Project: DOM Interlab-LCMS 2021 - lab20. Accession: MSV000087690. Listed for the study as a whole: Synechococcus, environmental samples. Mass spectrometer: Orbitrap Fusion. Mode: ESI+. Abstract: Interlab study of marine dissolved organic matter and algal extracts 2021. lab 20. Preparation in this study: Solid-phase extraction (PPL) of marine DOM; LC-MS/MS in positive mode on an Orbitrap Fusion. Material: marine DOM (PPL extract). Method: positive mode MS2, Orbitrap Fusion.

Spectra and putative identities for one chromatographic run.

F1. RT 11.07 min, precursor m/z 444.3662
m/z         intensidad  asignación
123.1159    333         C9H15+
148.0261    168
148.0321    191
148.0390    273
148.0451    183
187.1314    132         C10H19O3+
251.1992    160
317.2813    348         C22H37O+
335.2922    274         C22H39O2+
345.2758    1000        C23H37O2+ (loss of C2H13NO3)
349.3077    775         C23H41O2+ (loss of C2H9NO3)
363.2864    972         C23H39O3+ (loss of C2H11NO2)
367.3182    167         C23H43O3+ (loss of C2H7NO2)
377.3019    387         C24H41O3+ (loss of CH9NO2)
381.2964    419         C23H41O4+ (loss of C2H9NO)
395.3123    968         C24H43O4+ (loss of CH7NO)
403.2800    163
427.3396    160         C25H47O5+ (loss of NH3)
-> Likely formula C25H46O5 ([M+NH4]+, ion C25H50NO5+). Estimated probability 0.93.

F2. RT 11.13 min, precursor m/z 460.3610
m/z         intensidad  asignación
125.0951    326         C8H13O+
135.0796    116         C9H11O+
135.1156    134         C10H15+
139.1108    138         C9H15O+
153.0898    176         C9H13O2+
157.1211    125         C9H17O2+
189.1107    126         C9H17O4+
203.1261    1000        C10H19O4+
209.1885    117         C14H25O+
217.1416    310         C11H21O4+
231.1570    174         C12H23O4+
245.1727    264         C13H25O4+
259.1884    150         C14H27O4+
273.2037    213         C15H29O4+
287.2193    387         C16H31O4+
361.3076    170         C24H41O2+ (loss of CH9NO4)
393.3321    176
429.3179    287         C24H45O6+ (loss of CH5N)
-> Likely formula C25H46O6 ([M+NH4]+, ion C25H50NO6+). Estimated probability 0.96.

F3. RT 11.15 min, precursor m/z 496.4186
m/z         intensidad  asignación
130.0849    31
133.0849    469
177.1106    241
195.1208    42          C8H19O5+
239.1468    58          C10H23O6+
283.1728    1000        C12H27O7+
285.2763    47
479.3907    320         C26H55O7+ (loss of NH3)
496.4138    62          C26H58NO7+ precursor
-> Likely formula C26H54O7 ([M+NH4]+, ion C26H58NO7+). Estimated probability 0.97.
Chance of each structure for C26H54O7 [M+NH4]+: 3,6,9,12,15,18-Hexaoxadotriacontan-1-ol, CCCCCCCCCCCCCCOCCOCCOCCOCCOCCOCCO, p=30%; CCCCCCCCCCCCC(C)OCCOCCOCCOCCOCCOCCO (in silico), p=7%; something else, p=63%

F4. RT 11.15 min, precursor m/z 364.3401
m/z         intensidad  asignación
130.0852    74
133.0849    239
149.0220    43
150.0257    23
151.0952    1000        C6H15O4+
190.0957    21
197.1877    21
285.2768    44          C18H37O2+ (loss of C2H9NO2)
347.3125    431         C20H43O4+ (loss of NH3)
-> Likely formula C20H42O4 ([M+NH4]+, ion C20H46NO4+). Likely class: Organooxygen compounds. Estimated probability 0.95.
Chance of each structure for C20H42O4 [M+NH4]+: 2-[2-(2-tetradecoxyethoxy)ethoxy]ethanol, CCCCCCCCCCCCCCOCCOCCOCCO, p=45%; CCC(C)CCCCCCCCCCOCCOCCOCCO (in silico), p=3%; something else, p=52%

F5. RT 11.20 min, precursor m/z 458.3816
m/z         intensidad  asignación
121.1000    119         C9H13+
123.1156    148         C9H15+
137.1310    134         C10H17+
147.1154    114         C11H15+
151.1467    121         C11H19+
201.1465    182         C11H21O3+
215.1625    197         C12H23O3+
331.2969    163         C23H39O+
341.2807    117         C24H37O+
349.3080    229         C23H41O2+
359.2918    611         C24H39O2+ (loss of C2H13NO3)
363.3239    288         C24H43O2+ (loss of C2H9NO3)
373.3081    233         C25H41O2+ (loss of CH11NO3)
377.3021    1000        C24H41O3+ (loss of C2H11NO2)
391.3179    372         C25H43O3+ (loss of CH9NO2)
395.3132    110         C24H43O4+ (loss of C2H9NO)
409.3283    830         C25H45O4+ (loss of CH7NO)
441.3541    135         C26H49O5+ (loss of NH3)
-> Likely formula C26H48O5 ([M+NH4]+, ion C26H52NO5+). Estimated probability 0.88.

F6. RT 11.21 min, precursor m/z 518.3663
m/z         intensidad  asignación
159.0639    1000        C7H11O4+
207.1355    22
247.2403    22
265.2506    78          C18H33O+
381.2970    845         C23H41O4+
381.3259    21
441.3183    79          C25H45O6+ (loss of C2H7NO2)
477.2930    35
-> Likely formula C27H48O8 ([M+NH4]+, ion C27H52NO8+). Estimated probability 0.98.
Chance of each structure for C27H48O8 [M+NH4]+: 2,3-diacetyloxypropyl 12-acetyloxyoctadecanoate, CCCCCCC(CCCCCCCCCCC(=O)OCC(COC(C)=O)OC(C)=O)OC(C)=O, p=45%; 1,3-diacetyloxypropan-2-yl 12-acetyloxyoctadecanoate, CCCCCCC(CCCCCCCCCCC(=O)OC(COC(C)=O)COC(C)=O)OC(C)=O, p=7%; CCCCCCCC(CCCCCCCCCC(=O)OCC(COC(C)=O)OC(C)=O)OC(C)=O, p=6%; 2,3-diacetyloxypropyl 9-acetyloxyoctadecanoate, CCCCCCCCCC(CCCCCCCC(=O)OCC(COC(C)=O)OC(C)=O)OC(C)=O, p=4%; 1,3-diacetyloxypropan-2-yl 10-acetyloxyoctadecanoate, CCCCCCCCC(CCCCCCCCC(=O)OC(COC(C)=O)COC(C)=O)OC(C)=O, p=3%; something else, p=35%

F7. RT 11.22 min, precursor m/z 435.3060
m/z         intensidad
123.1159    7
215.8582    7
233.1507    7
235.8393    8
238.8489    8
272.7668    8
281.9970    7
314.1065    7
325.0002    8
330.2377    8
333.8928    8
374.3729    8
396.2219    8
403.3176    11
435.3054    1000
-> Not annotated.

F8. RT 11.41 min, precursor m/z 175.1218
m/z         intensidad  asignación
133.0751    10
145.0748    7
146.0827    318         C9H10N2+•
147.0906    18          C9H11N2+ (loss of C2H4)
159.0903    34          C10H11N2+ (loss of CH4)
160.0982    106         C10H12N2+•
175.1215    1000        C11H15N2+ precursor
-> Likely formula C11H14N2 ([M+H]+, ion C11H15N2+). Estimated probability 0.91.
Chance of each structure: 6-methyl-2-propyl-1H-benzimidazole, CCCc1nc2ccc(C)cc2[nH]1 as [M+H]+, p=19%; 1-ethyl-2,3-dimethylbenzimidazol-3-ium, CCn1c(C)[n+](C)c2ccccc21 as [M]+, p=3%; something else, p=78%

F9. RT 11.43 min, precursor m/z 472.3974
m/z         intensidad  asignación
123.1155    196         C9H15+
137.1308    176         C10H17+
149.1311    130         C11H17+
151.1470    116         C11H19+
179.1413    188         C12H19O+
187.1314    158         C10H19O3+
201.1466    226         C11H21O3+
215.1621    284         C12H23O3+
345.3119    115         C24H41O+
355.2967    183         C25H39O+
363.3236    221         C24H43O2+
373.3070    616         C25H41O2+ (loss of C2H13NO3)
377.3394    320         C25H45O2+ (loss of C2H9NO3)
391.3178    1000        C25H43O3+ (loss of C2H11NO2)
405.3336    425         C26H45O3+ (loss of CH9NO2)
409.3291    199         C25H45O4+ (loss of C2H9NO)
423.3436    950         C26H47O4+ (loss of CH7NO)
455.3701    147         C27H51O5+ (loss of NH3)
-> Likely formula C27H50O5 ([M+NH4]+, ion C27H54NO5+). Estimated probability 0.94.

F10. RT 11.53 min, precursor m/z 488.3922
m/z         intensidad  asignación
135.1159    266         C10H15+
139.1104    189         C9H15O+
149.1310    178         C11H17+
153.1261    278         C10H17O+
167.1415    153         C11H19O+
181.1569    134         C12H21O+
189.1107    137         C9H17O4+
203.1261    285         C10H19O4+
217.1414    225         C11H21O4+
231.1571    1000        C12H23O4+
245.1728    717         C13H25O4+
259.1881    478         C14H27O4+
273.2036    414         C15H29O4+
287.2195    495         C16H31O4+
301.2346    262         C17H33O4+
347.2928    156
407.3120    136         C25H43O4+ (loss of C2H11NO2)
457.3483    415         C26H49O6+ (loss of CH5N)
-> Likely formula C27H50O6 ([M+NH4]+, ion C27H54NO6+). Estimated probability 0.91.

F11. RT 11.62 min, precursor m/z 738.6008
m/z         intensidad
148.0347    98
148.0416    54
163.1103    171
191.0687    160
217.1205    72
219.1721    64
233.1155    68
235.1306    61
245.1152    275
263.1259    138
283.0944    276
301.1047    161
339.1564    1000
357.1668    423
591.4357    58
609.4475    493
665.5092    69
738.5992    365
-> No annotation.

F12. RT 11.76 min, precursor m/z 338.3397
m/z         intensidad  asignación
121.1003    85          C9H13+
123.1156    37          C9H15+
125.0949    42
128.1058    60          C7H14NO+
135.1158    150         C10H15+
137.1310    36          C10H17+
139.1105    50          C9H15O+
142.1214    54          C8H16NO+
149.1313    112         C11H17+
153.1259    39          C10H17O+
156.1369    33          C9H18NO+
163.1469    65          C12H19+
170.1520    33          C10H20NO+
177.1620    46          C13H21+
251.2346    34          C17H31O+ (loss of C5H13N)
303.3022    227         C22H39+ (loss of H2O + NH3)
321.3128    321         C22H41O+ (loss of NH3)
338.3391    1000        C22H44NO+ precursor
-> [M+H]+ of C22H43NO. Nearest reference: FA 22:1 amide; the fit is partial.

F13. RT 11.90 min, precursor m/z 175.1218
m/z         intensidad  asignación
133.0750    12
145.0749    9
146.0827    323         C9H10N2+•
147.0904    18          C9H11N2+ (loss of C2H4)
159.0903    40          C10H11N2+ (loss of CH4)
160.0981    102         C10H12N2+•
175.1215    1000        C11H15N2+ precursor
-> Likely formula C11H14N2 ([M+H]+, ion C11H15N2+). Estimated probability 0.91.
Chance of each structure: 6-methyl-2-propyl-1H-benzimidazole, CCCc1nc2ccc(C)cc2[nH]1 as [M+H]+, p=19%; 1-ethyl-2,3-dimethylbenzimidazol-3-ium, CCn1c(C)[n+](C)c2ccccc21 as [M]+, p=3%; something else, p=78%

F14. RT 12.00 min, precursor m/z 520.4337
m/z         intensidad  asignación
135.0428    22
149.0585    89          C9H9O2+
177.0532    1000        C10H9O3+
195.0636    98          C10H11O4+
205.1207    43          C13H17O2+
213.0741    74
233.1155    164         C14H17O3+
269.1364    27
520.4399    56
-> Likely formula C32H54O4 ([M+NH4]+, ion C32H58NO4+). Estimated probability 0.94.

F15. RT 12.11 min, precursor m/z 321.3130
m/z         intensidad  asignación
121.1002    81          C9H13+
123.1159    56          C9H15+
125.0947    11          C8H13O+
135.1158    106         C10H15+
137.1312    32          C10H17+
139.1106    15          C9H15O+
149.1313    63          C11H17+
151.1466    22          C11H19+
163.1466    40          C12H19+
177.1625    17          C13H21+
191.1772    17          C14H23+
205.1930    14          C15H25+
219.2085    12          C16H27+
221.2239    15          C16H29+
233.2253    15          C17H29+ (loss of C5H12O)
265.2487    14
303.3020    234         C22H39+ (loss of H2O)
321.3124    1000        C22H41O+ precursor
-> The ion is C22H41O+. Likely class: Fatty Acyls. Estimated probability 0.99.

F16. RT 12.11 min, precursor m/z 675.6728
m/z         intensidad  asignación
121.1003    20
128.1060    20
135.1158    39
149.1312    36
303.3020    114         C22H39+
321.3125    201         C22H41O+
338.3389    1000        C22H44NO+
-> The ion is C44H87N2O2+. Estimated probability 0.98.

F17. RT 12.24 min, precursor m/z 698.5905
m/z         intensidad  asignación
141.0896    37
148.0215    47
148.0277    81
148.0335    114
148.0402    81
148.0460    75
148.0520    59
159.1001    59          C8H15O3+
211.2037    60          C14H27O+
239.2344    44          C16H31O+
363.7360    40
411.3075    39
425.3233    1000        C25H45O5+
439.3379    223         C26H47O5+
453.3542    979         C27H49O5+
523.4681    716         C33H63O4+
551.5004    62          C35H67O4+
698.5882    112         C41H80NO7+ precursor
-> Ion C41H80NO7+; neutral C41H76O7, RDBE 4; structure open.

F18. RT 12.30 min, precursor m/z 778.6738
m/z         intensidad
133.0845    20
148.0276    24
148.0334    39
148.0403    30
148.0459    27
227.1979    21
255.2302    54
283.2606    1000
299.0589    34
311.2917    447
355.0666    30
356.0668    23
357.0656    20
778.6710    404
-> Unassigned.

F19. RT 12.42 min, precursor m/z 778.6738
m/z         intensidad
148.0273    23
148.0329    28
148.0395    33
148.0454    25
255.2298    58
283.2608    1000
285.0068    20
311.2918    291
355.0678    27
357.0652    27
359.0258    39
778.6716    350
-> Unknown.

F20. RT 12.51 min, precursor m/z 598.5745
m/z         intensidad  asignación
148.0347    36
148.0413    23
148.0470    21
283.2610    83          C18H35O2+
342.3340    145         C21H44NO2+
356.3131    957         C21H42NO3+
360.3444    1000        C21H46NO3+
580.5625    513         C37H74NO3+ (loss of H2O)
598.5731    749         C37H76NO4+ precursor
-> Likely formula C37H75NO4 ([M+H]+, ion C37H76NO4+). Estimated probability 0.96.
Chance of each structure for C37H75NO4 [M+H]+: CCCCCCCCCCCCCCCCOCC(O)CN(CCO)C(=O)CCCCCCCCCCCCCCC, p=41%; something else, p=59%
